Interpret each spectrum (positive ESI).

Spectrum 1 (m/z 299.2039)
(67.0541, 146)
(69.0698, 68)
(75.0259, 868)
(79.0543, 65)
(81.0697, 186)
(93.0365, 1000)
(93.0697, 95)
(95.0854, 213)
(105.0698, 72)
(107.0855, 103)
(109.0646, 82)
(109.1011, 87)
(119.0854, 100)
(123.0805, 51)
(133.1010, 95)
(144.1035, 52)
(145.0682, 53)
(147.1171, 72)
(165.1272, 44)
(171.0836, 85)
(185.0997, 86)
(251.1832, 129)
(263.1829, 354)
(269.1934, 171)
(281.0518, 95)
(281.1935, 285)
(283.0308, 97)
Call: Tentative composition C17H31O2S+. It comes off at 7.0 min. CE 35.
Peak formulas, by exact mass: m/z 281.1935 C17H29OS+ loss of H2O; m/z 269.1934 C16H29OS+ loss of CH2O; m/z 263.1829 C17H27S+ loss of 2 H2O; m/z 251.1832 C16H27S+ loss of CH4O2; m/z 185.0997 C10H17OS+ loss of C7H14O; m/z 171.0836 C9H15OS+ loss of C8H16O; m/z 165.1272 C11H17O+ loss of C6H14OS; m/z 147.1171 C11H15+ loss of C6H16O2S; m/z 145.0682 C7H13OS+ loss of C10H18O; m/z 133.1010 C10H13+ loss of C7H18O2S; m/z 123.0805 C8H11O+ loss of C9H20OS; m/z 119.0854 C9H11+ loss of C8H20O2S; m/z 109.1011 C8H13+ loss of C9H18O2S; m/z 109.0646 C7H9O+ loss of C10H22OS; m/z 107.0855 C8H11+ loss of C9H20O2S; m/z 105.0698 C8H9+ loss of C9H22O2S; m/z 95.0854 C7H11+; m/z 93.0697 C7H9+; m/z 93.0365 C3H9OS+; m/z 81.0697 C6H9+; m/z 79.0543 C6H7+; m/z 75.0259 C3H7S+; m/z 69.0698 C5H9+; m/z 67.0541 C5H7+

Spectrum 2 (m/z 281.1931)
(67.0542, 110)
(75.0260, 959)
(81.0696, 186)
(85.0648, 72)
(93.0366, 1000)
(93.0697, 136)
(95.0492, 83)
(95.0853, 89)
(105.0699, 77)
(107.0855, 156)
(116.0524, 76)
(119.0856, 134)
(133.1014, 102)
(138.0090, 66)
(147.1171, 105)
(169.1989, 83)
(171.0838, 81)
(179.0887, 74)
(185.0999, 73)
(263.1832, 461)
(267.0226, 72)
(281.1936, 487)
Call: Level 4: C17H29OS+. It comes off at 6.9 min. CE 35.
Peak formulas, by exact mass: m/z 281.1936 precursor; m/z 263.1832 C17H27S+ loss of H2O; m/z 185.0999 C10H17OS+ loss of C7H12; m/z 179.0887 C11H15S+ loss of C6H14O; m/z 171.0838 C9H15OS+ loss of C8H14; m/z 147.1171 C11H15+ loss of C6H14OS; m/z 133.1014 C10H13+ loss of C7H16OS; m/z 119.0856 C9H11+ loss of C8H18OS; m/z 107.0855 C8H11+ loss of C9H18OS; m/z 105.0699 C8H9+ loss of C9H20OS; m/z 95.0853 C7H11+ loss of C10H18OS; m/z 95.0492 C6H7O+ loss of C11H22S; m/z 93.0697 C7H9+ loss of C10H20OS; m/z 93.0366 C3H9OS+ loss of C14H20; m/z 85.0648 C5H9O+ loss of C12H20S; m/z 81.0696 C6H9+; m/z 75.0260 C3H7S+; m/z 67.0542 C5H7+

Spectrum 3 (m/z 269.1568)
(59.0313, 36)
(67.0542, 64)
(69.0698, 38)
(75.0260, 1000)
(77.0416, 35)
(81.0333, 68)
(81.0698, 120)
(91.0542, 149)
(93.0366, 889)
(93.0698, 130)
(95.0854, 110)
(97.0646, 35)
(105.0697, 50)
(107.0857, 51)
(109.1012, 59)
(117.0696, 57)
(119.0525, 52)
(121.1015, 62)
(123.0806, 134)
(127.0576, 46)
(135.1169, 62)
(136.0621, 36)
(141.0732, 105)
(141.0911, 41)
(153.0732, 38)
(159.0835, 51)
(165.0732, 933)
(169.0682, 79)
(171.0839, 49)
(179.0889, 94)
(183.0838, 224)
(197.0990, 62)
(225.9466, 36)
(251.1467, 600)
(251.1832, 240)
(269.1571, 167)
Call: Formula only (level 4): ion C15H25O2S+; adduct uncertain. It comes off at 7.0 min. CE 35.
Peak formulas, by exact mass: m/z 269.1571 precursor; m/z 251.1467 C15H23OS+ loss of H2O; m/z 197.0990 C11H17OS+ loss of C4H8O; m/z 183.0838 C10H15OS+ loss of C5H10O; m/z 179.0889 C11H15S+ loss of C4H10O2; m/z 171.0839 C9H15OS+ loss of C6H10O; m/z 169.0682 C9H13OS+ loss of C6H12O; m/z 165.0732 C10H13S+ loss of C5H12O2; m/z 159.0835 C8H15OS+ loss of C7H10O; m/z 141.0911 C8H13O2+ loss of C7H12S; m/z 141.0732 C8H13S+ loss of C7H12O2; m/z 135.1169 C10H15+ loss of C5H10O2S; m/z 127.0576 C7H11S+ loss of C8H14O2; m/z 123.0806 C8H11O+ loss of C7H14OS; m/z 121.1015 C9H13+ loss of C6H12O2S; m/z 119.0525 C5H11OS+ loss of C10H14O; m/z 117.0696 C9H9+ loss of C6H16O2S; m/z 109.1012 C8H13+ loss of C7H12O2S; m/z 107.0857 C8H11+ loss of C7H14O2S; m/z 105.0697 C8H9+ loss of C7H16O2S; m/z 95.0854 C7H11+ loss of C8H14O2S; m/z 93.0698 C7H9+ loss of C8H16O2S; m/z 93.0366 C3H9OS+ loss of C12H16O; m/z 91.0542 C7H7+ loss of C8H18O2S; m/z 81.0698 C6H9+ loss of C9H16O2S; m/z 81.0333 C5H5O+ loss of C10H20OS; m/z 75.0260 C3H7S+ loss of C12H18O2; m/z 67.0542 C5H7+

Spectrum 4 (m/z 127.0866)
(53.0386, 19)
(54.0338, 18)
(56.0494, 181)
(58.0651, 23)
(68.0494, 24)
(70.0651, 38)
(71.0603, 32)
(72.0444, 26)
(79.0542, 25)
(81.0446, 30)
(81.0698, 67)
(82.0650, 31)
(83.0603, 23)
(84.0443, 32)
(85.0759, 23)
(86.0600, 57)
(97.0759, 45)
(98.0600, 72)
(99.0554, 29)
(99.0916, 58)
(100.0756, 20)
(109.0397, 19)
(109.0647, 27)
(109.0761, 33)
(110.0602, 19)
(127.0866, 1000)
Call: Composition C6H11N2O+; not identified further. It comes off at 7.1 min. CE 35.
Peak formulas, by exact mass: m/z 127.0866 precursor; m/z 110.0602 C6H8NO+ loss of NH3; m/z 109.0761 C6H9N2+ loss of H2O; m/z 100.0756 C5H10NO+ loss of HCN; m/z 99.0916 C5H11N2+ loss of CO; m/z 99.0554 C4H7N2O+ loss of C2H4; m/z 98.0600 C5H8NO+ loss of CH3N; m/z 97.0759 C5H9N2+ loss of CH2O; m/z 86.0600 C4H8NO+ loss of C2H3N; m/z 85.0759 C4H9N2+ loss of C2H2O; m/z 84.0443 C4H6NO+ loss of C2H5N; m/z 83.0603 C4H7N2+ loss of C2H4O; m/z 82.0650 C5H8N+ loss of CH3NO; m/z 81.0446 C4H5N2+ loss of C2H6O; m/z 72.0444 C3H6NO+ loss of C3H5N; m/z 71.0603 C3H7N2+ loss of C3H4O; m/z 70.0651 C4H8N+ loss of C2H3NO; m/z 68.0494 C4H6N+ loss of C2H5NO; m/z 58.0651 C3H8N+ loss of C3H3NO; m/z 56.0494 C3H6N+ loss of C3H5NO; m/z 54.0338 C3H4N+ loss of C3H7NO; m/z 53.0386 C4H5+ loss of C2H6N2O

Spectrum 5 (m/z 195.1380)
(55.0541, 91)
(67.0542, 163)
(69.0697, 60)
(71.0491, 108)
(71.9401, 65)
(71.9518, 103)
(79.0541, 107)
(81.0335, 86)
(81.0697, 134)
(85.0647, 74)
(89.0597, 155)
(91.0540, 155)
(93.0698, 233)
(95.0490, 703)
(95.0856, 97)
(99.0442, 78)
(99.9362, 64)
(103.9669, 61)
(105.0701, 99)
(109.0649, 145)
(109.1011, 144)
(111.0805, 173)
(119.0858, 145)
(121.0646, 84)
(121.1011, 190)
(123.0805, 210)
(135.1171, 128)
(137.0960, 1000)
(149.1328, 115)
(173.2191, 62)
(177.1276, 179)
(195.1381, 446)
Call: Composition C12H19O2+; not identified further. It comes off at 7.0 min. CE 35.
Peak formulas, by exact mass: m/z 195.1381 precursor; m/z 177.1276 C12H17O+ loss of H2O; m/z 149.1328 C11H17+ loss of CH2O2; m/z 137.0960 C9H13O+ loss of C3H6O; m/z 135.1171 C10H15+ loss of C2H4O2; m/z 123.0805 C8H11O+ loss of C4H8O; m/z 121.1011 C9H13+ loss of C3H6O2; m/z 121.0646 C8H9O+ loss of C4H10O; m/z 119.0858 C9H11+ loss of C3H8O2; m/z 111.0805 C7H11O+ loss of C5H8O; m/z 109.1011 C8H13+ loss of C4H6O2; m/z 109.0649 C7H9O+ loss of C5H10O; m/z 105.0701 C8H9+ loss of C4H10O2; m/z 99.0442 C5H7O2+ loss of C7H12; m/z 95.0856 C7H11+ loss of C5H8O2; m/z 95.0490 C6H7O+ loss of C6H12O; m/z 93.0698 C7H9+ loss of C5H10O2; m/z 91.0540 C7H7+ loss of C5H12O2; m/z 85.0647 C5H9O+ loss of C7H10O; m/z 81.0697 C6H9+ loss of C6H10O2; m/z 81.0335 C5H5O+ loss of C7H14O; m/z 79.0541 C6H7+ loss of C6H12O2; m/z 71.0491 C4H7O+ loss of C8H12O; m/z 69.0697 C5H9+ loss of C7H10O2; m/z 67.0542 C5H7+ loss of C7H12O2; m/z 55.0541 C4H7+ loss of C8H12O2

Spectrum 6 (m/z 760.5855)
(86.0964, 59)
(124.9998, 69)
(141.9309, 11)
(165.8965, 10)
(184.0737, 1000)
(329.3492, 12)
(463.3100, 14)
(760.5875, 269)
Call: Fragments are those of a phosphatidylcholine. Mass fits PC 34:1, C42H82NO8P, as [M+H]+. It comes off at 7.0 min. CE 35.
Peak formulas, by exact mass: m/z 760.5875 precursor; m/z 184.0737 C5H15NO4P+; m/z 124.9998 C2H6O4P+; m/z 86.0964 C5H12N+

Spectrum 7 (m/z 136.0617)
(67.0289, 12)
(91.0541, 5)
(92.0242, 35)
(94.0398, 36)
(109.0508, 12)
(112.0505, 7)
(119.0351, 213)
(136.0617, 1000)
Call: C5H5N5, seen as [M+H]+. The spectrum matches Adenine, Nc1ncnc2[nH]cnc12 (MSI level 2). Compound class: Organoheterocyclic compounds > Imidazopyrimidines. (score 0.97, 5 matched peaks). It comes off at 7.0 min. CE 35.
Peak formulas, by exact mass: m/z 136.0617 precursor; m/z 119.0351 C5H3N4+ loss of NH3; m/z 109.0508 C4H5N4+ loss of HCN; m/z 94.0398 C4H4N3+ loss of CH2N2; m/z 92.0242 C4H2N3+ loss of CH4N2; m/z 67.0289 C3H3N2+ loss of C2H3N3

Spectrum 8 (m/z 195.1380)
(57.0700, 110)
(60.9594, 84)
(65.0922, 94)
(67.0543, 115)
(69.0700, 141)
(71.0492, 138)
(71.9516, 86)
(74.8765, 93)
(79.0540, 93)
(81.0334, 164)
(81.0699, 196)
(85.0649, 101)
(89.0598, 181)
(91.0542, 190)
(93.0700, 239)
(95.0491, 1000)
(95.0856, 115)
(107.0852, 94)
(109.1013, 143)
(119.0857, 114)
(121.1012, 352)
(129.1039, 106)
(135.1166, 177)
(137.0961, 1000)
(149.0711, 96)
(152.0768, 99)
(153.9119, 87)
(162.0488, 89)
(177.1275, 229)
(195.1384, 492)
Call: Formula only (level 4): ion C12H19O2+; adduct uncertain. It comes off at 7.0 min. CE 35.
Peak formulas, by exact mass: m/z 195.1384 precursor; m/z 177.1275 C12H17O+ loss of H2O; m/z 137.0961 C9H13O+ loss of C3H6O; m/z 135.1166 C10H15+ loss of C2H4O2; m/z 121.1012 C9H13+ loss of C3H6O2; m/z 119.0857 C9H11+ loss of C3H8O2; m/z 109.1013 C8H13+ loss of C4H6O2; m/z 107.0852 C8H11+ loss of C4H8O2; m/z 95.0856 C7H11+ loss of C5H8O2; m/z 95.0491 C6H7O+ loss of C6H12O; m/z 93.0700 C7H9+ loss of C5H10O2; m/z 91.0542 C7H7+ loss of C5H12O2; m/z 85.0649 C5H9O+ loss of C7H10O; m/z 81.0699 C6H9+ loss of C6H10O2; m/z 81.0334 C5H5O+ loss of C7H14O; m/z 79.0540 C6H7+ loss of C6H12O2; m/z 71.0492 C4H7O+ loss of C8H12O; m/z 69.0700 C5H9+ loss of C7H10O2; m/z 67.0543 C5H7+ loss of C7H12O2; m/z 57.0700 C4H9+ loss of C8H10O2

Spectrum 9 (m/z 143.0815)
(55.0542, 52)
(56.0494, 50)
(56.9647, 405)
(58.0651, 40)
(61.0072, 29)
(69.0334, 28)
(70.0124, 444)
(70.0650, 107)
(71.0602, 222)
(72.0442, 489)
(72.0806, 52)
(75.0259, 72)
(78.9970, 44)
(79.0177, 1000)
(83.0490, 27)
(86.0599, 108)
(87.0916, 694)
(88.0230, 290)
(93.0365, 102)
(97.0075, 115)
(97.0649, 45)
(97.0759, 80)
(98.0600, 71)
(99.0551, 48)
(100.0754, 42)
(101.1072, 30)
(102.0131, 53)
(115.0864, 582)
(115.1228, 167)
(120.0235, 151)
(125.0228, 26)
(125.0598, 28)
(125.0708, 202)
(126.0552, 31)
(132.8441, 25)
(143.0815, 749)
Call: Composition C6H11N2O2+; not identified further. It comes off at 7.1 min. CE 35.
Possible structures for C6H10N2O2 [M+H]+ (probability): piperazine-1,4-dicarbaldehyde, O=CN1CCN(C=O)CC1 0.20; Cyclo(-Ala-Ala), CC1NC(=O)C(C)NC1=O 0.13; 2-methyl-3-oxopiperazine-1-carbaldehyde, CC1C(=O)NCCN1C=O 0.07; none of these 0.60
Peak formulas, by exact mass: m/z 143.0815 precursor; m/z 125.0708 C6H9N2O+ loss of H2O; m/z 115.0864 C5H11N2O+ loss of CO; m/z 100.0754 C5H10NO+ loss of HNCO; m/z 99.0551 C4H7N2O+ loss of C2H4O; m/z 98.0600 C5H8NO+ loss of CH3NO; m/z 97.0759 C5H9N2+ loss of CH2O2; m/z 87.0916 C4H11N2+ loss of C2O2; m/z 86.0599 C4H8NO+ loss of C2H3NO; m/z 79.0177 C5H3O+ loss of CH8N2O; m/z 72.0806 C4H10N+ loss of C2HNO2; m/z 72.0442 C3H6NO+ loss of C3H5NO; m/z 71.0602 C3H7N2+ loss of C3H4O2; m/z 70.0650 C4H8N+ loss of C2H3NO2; m/z 56.0494 C3H6N+ loss of C3H5NO2; m/z 55.0542 C4H7+ loss of C2H4N2O2

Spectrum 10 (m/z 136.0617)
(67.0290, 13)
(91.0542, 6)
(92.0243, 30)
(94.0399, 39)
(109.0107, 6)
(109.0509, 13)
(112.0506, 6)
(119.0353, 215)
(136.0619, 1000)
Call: [M+H]+, C5H5N5, Nc1ncnc2[nH]cnc12, Adenine [level 2]. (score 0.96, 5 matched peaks). It comes off at 7.0 min. CE 35.
Peak formulas, by exact mass: m/z 136.0619 precursor; m/z 119.0353 C5H3N4+ loss of NH3; m/z 109.0509 C4H5N4+ loss of HCN; m/z 94.0399 C4H4N3+ loss of CH2N2; m/z 92.0243 C4H2N3+ loss of CH4N2; m/z 67.0290 C3H3N2+ loss of C2H3N3

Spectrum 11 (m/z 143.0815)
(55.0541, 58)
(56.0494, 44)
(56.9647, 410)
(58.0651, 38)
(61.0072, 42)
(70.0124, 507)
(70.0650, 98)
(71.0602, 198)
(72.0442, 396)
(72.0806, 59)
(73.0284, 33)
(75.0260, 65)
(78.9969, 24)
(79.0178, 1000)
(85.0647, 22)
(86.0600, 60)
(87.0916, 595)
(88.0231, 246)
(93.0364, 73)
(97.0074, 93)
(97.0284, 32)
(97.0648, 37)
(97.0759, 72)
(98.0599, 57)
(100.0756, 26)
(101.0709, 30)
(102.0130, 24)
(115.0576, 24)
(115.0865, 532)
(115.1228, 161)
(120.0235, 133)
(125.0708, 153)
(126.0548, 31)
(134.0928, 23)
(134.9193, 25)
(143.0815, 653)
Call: Composition C6H11N2O2+; not identified further. It comes off at 7.1 min. CE 35.
Possible structures for C6H10N2O2 [M+H]+ (probability): piperazine-1,4-dicarbaldehyde, O=CN1CCN(C=O)CC1 0.20; Cyclo(-Ala-Ala), CC1NC(=O)C(C)NC1=O 0.13; 2-methyl-3-oxopiperazine-1-carbaldehyde, CC1C(=O)NCCN1C=O 0.07; none of these 0.60
Peak formulas, by exact mass: m/z 143.0815 precursor; m/z 125.0708 C6H9N2O+ loss of H2O; m/z 115.0865 C5H11N2O+ loss of CO; m/z 98.0599 C5H8NO+ loss of CH3NO; m/z 97.0759 C5H9N2+ loss of CH2O2; m/z 87.0916 C4H11N2+ loss of C2O2; m/z 86.0600 C4H8NO+ loss of C2H3NO; m/z 79.0178 C5H3O+ loss of CH8N2O; m/z 72.0806 C4H10N+ loss of C2HNO2; m/z 72.0442 C3H6NO+ loss of C3H5NO; m/z 71.0602 C3H7N2+ loss of C3H4O2; m/z 70.0650 C4H8N+ loss of C2H3NO2; m/z 56.0494 C3H6N+ loss of C3H5NO2; m/z 55.0541 C4H7+ loss of C2H4N2O2

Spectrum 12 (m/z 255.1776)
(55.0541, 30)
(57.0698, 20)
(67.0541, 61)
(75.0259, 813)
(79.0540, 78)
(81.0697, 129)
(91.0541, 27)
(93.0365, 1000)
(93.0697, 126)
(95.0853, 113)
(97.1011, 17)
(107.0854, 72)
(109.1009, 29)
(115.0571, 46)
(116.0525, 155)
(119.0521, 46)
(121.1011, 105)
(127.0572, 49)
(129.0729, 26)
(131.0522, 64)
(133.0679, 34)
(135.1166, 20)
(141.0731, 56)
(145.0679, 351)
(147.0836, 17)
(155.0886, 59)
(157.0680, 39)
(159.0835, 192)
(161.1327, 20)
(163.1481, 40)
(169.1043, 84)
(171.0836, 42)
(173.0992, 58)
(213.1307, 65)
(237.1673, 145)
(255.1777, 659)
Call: Formula only (level 4): ion C15H27OS+; adduct uncertain. It comes off at 7.1 min. CE 35.
Peak formulas, by exact mass: m/z 255.1777 precursor; m/z 237.1673 C15H25S+ loss of H2O; m/z 213.1307 C12H21OS+ loss of C3H6; m/z 173.0992 C9H17OS+ loss of C6H10; m/z 171.0836 C9H15OS+ loss of C6H12; m/z 169.1043 C10H17S+ loss of C5H10O; m/z 159.0835 C8H15OS+ loss of C7H12; m/z 155.0886 C9H15S+ loss of C6H12O; m/z 145.0679 C7H13OS+ loss of C8H14; m/z 141.0731 C8H13S+ loss of C7H14O; m/z 131.0522 C6H11OS+ loss of C9H16; m/z 127.0572 C7H11S+ loss of C8H16O; m/z 121.1011 C9H13+ loss of C6H14OS; m/z 119.0521 C5H11OS+ loss of C10H16; m/z 115.0571 C6H11S+ loss of C9H16O; m/z 107.0854 C8H11+ loss of C7H16OS; m/z 95.0853 C7H11+ loss of C8H16OS; m/z 93.0697 C7H9+ loss of C8H18OS; m/z 93.0365 C3H9OS+ loss of C12H18; m/z 81.0697 C6H9+ loss of C9H18OS; m/z 79.0540 C6H7+ loss of C9H20OS; m/z 75.0259 C3H7S+ loss of C12H20O; m/z 67.0541 C5H7+ loss of C10H20OS

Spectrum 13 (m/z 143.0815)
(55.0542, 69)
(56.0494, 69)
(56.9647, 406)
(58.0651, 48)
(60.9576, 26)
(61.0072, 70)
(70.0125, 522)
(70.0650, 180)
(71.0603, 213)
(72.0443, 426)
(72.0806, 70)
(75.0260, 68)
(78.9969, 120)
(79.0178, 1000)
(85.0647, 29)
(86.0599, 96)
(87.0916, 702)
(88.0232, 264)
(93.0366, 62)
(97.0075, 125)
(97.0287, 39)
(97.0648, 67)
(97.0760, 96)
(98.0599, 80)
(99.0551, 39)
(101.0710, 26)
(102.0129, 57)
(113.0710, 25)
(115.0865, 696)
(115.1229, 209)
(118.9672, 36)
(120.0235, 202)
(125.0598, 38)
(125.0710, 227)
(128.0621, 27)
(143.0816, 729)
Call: Composition C6H11N2O2+; not identified further. It comes off at 7.0 min. CE 35.
Possible structures for C6H10N2O2 [M+H]+ (probability): piperazine-1,4-dicarbaldehyde, O=CN1CCN(C=O)CC1 0.20; Cyclo(-Ala-Ala), CC1NC(=O)C(C)NC1=O 0.13; 2-methyl-3-oxopiperazine-1-carbaldehyde, CC1C(=O)NCCN1C=O 0.07; none of these 0.60
Peak formulas, by exact mass: m/z 143.0816 precursor; m/z 125.0710 C6H9N2O+ loss of H2O; m/z 115.0865 C5H11N2O+ loss of CO; m/z 98.0599 C5H8NO+ loss of CH3NO; m/z 97.0760 C5H9N2+ loss of CH2O2; m/z 87.0916 C4H11N2+ loss of C2O2; m/z 86.0599 C4H8NO+ loss of C2H3NO; m/z 79.0178 C5H3O+ loss of CH8N2O; m/z 72.0806 C4H10N+ loss of C2HNO2; m/z 72.0443 C3H6NO+ loss of C3H5NO; m/z 71.0603 C3H7N2+ loss of C3H4O2; m/z 70.0650 C4H8N+ loss of C2H3NO2; m/z 58.0651 C3H8N+ loss of C3H3NO2; m/z 56.0494 C3H6N+ loss of C3H5NO2; m/z 55.0542 C4H7+ loss of C2H4N2O2

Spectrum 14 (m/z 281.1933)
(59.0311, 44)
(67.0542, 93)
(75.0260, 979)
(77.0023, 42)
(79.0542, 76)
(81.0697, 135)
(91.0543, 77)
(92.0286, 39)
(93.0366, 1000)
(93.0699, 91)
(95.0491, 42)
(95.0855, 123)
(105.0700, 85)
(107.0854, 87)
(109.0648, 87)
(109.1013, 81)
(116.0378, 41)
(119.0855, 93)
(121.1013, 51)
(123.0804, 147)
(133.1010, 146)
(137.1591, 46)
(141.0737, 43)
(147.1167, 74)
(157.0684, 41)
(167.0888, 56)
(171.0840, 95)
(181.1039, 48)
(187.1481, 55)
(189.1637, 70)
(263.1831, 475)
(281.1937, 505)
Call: Level 4: C17H29OS+. It comes off at 7.1 min. CE 35.
Peak formulas, by exact mass: m/z 281.1937 precursor; m/z 263.1831 C17H27S+ loss of H2O; m/z 189.1637 C14H21+ loss of C3H8OS; m/z 187.1481 C14H19+ loss of C3H10OS; m/z 181.1039 C11H17S+ loss of C6H12O; m/z 171.0840 C9H15OS+ loss of C8H14; m/z 167.0888 C10H15S+ loss of C7H14O; m/z 157.0684 C8H13OS+ loss of C9H16; m/z 147.1167 C11H15+ loss of C6H14OS; m/z 141.0737 C8H13S+ loss of C9H16O; m/z 133.1010 C10H13+ loss of C7H16OS; m/z 123.0804 C8H11O+ loss of C9H18S; m/z 121.1013 C9H13+ loss of C8H16OS; m/z 119.0855 C9H11+ loss of C8H18OS; m/z 109.1013 C8H13+ loss of C9H16OS; m/z 109.0648 C7H9O+ loss of C10H20S; m/z 107.0854 C8H11+ loss of C9H18OS; m/z 105.0700 C8H9+ loss of C9H20OS; m/z 95.0855 C7H11+ loss of C10H18OS; m/z 95.0491 C6H7O+ loss of C11H22S; m/z 93.0699 C7H9+ loss of C10H20OS; m/z 93.0366 C3H9OS+ loss of C14H20; m/z 91.0543 C7H7+ loss of C10H22OS; m/z 81.0697 C6H9+; m/z 79.0542 C6H7+; m/z 75.0260 C3H7S+; m/z 67.0542 C5H7+

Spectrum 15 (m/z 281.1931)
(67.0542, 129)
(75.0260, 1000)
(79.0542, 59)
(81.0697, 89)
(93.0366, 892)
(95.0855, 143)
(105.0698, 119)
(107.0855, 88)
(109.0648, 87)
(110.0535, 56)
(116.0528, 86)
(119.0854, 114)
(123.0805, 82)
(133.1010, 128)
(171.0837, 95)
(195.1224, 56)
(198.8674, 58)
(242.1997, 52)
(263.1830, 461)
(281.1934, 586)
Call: Level 4: C17H29OS+. It comes off at 7.0 min. CE 35.
Peak formulas, by exact mass: m/z 281.1934 precursor; m/z 263.1830 C17H27S+ loss of H2O; m/z 171.0837 C9H15OS+ loss of C8H14; m/z 133.1010 C10H13+ loss of C7H16OS; m/z 123.0805 C8H11O+ loss of C9H18S; m/z 119.0854 C9H11+ loss of C8H18OS; m/z 109.0648 C7H9O+ loss of C10H20S; m/z 107.0855 C8H11+ loss of C9H18OS; m/z 105.0698 C8H9+ loss of C9H20OS; m/z 95.0855 C7H11+ loss of C10H18OS; m/z 93.0366 C3H9OS+ loss of C14H20; m/z 81.0697 C6H9+; m/z 79.0542 C6H7+; m/z 75.0260 C3H7S+; m/z 67.0542 C5H7+

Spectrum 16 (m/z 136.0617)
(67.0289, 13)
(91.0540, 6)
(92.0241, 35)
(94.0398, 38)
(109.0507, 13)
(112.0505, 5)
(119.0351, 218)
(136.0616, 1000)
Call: Level 2: Adenine | C5H5N5 | [M+H]+ | n1cnc(N)c2nc[nH]c12. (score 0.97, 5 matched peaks). It comes off at 7.1 min. CE 35.
Peak formulas, by exact mass: m/z 136.0616 precursor; m/z 119.0351 C5H3N4+ loss of NH3; m/z 109.0507 C4H5N4+ loss of HCN; m/z 94.0398 C4H4N3+ loss of CH2N2; m/z 92.0241 C4H2N3+ loss of CH4N2; m/z 67.0289 C3H3N2+ loss of C2H3N3

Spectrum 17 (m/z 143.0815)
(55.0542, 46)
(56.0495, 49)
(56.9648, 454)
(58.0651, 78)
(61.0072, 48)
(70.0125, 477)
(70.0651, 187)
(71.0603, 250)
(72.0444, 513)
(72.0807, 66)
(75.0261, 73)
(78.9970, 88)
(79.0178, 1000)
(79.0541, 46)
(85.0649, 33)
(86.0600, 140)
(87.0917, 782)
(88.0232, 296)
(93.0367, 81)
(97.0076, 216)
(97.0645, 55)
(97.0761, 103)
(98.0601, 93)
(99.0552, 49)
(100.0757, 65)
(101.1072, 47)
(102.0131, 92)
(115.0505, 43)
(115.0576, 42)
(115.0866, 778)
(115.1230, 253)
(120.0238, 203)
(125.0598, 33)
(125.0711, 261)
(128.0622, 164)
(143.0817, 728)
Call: Composition C6H11N2O2+; not identified further. It comes off at 6.9 min. CE 35.
Peak formulas, by exact mass: m/z 143.0817 precursor; m/z 125.0711 C6H9N2O+ loss of H2O; m/z 115.0866 C5H11N2O+ loss of CO; m/z 115.0505 C4H7N2O2+ loss of C2H4; m/z 100.0757 C5H10NO+ loss of HNCO; m/z 99.0552 C4H7N2O+ loss of C2H4O; m/z 98.0601 C5H8NO+ loss of CH3NO; m/z 97.0761 C5H9N2+ loss of CH2O2; m/z 87.0917 C4H11N2+ loss of C2O2; m/z 86.0600 C4H8NO+ loss of C2H3NO; m/z 79.0178 C5H3O+ loss of CH8N2O; m/z 72.0807 C4H10N+ loss of C2HNO2; m/z 72.0444 C3H6NO+ loss of C3H5NO; m/z 71.0603 C3H7N2+ loss of C3H4O2; m/z 70.0651 C4H8N+ loss of C2H3NO2; m/z 58.0651 C3H8N+ loss of C3H3NO2; m/z 56.0495 C3H6N+ loss of C3H5NO2; m/z 55.0542 C4H7+ loss of C2H4N2O2

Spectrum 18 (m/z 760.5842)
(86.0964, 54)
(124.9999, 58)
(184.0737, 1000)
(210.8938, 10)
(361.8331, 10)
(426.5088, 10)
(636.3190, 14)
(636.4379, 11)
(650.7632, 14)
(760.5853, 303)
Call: PC 34:1, C42H82NO8P, [M+H]+; phosphatidylcholine by its class-specific fragments. It comes off at 7.1 min. CE 35.
Peak formulas, by exact mass: m/z 760.5853 precursor; m/z 184.0737 C5H15NO4P+; m/z 124.9999 C2H6O4P+; m/z 86.0964 C5H12N+

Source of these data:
Source: Homo sapiens
Acquired on: Thermo Orbitrap Fusion Lumos Tribrid
Material: pre-infusion CD19 CAR-T cells
Method: reversed-phase positive mode
Clinical group: leukemia
Run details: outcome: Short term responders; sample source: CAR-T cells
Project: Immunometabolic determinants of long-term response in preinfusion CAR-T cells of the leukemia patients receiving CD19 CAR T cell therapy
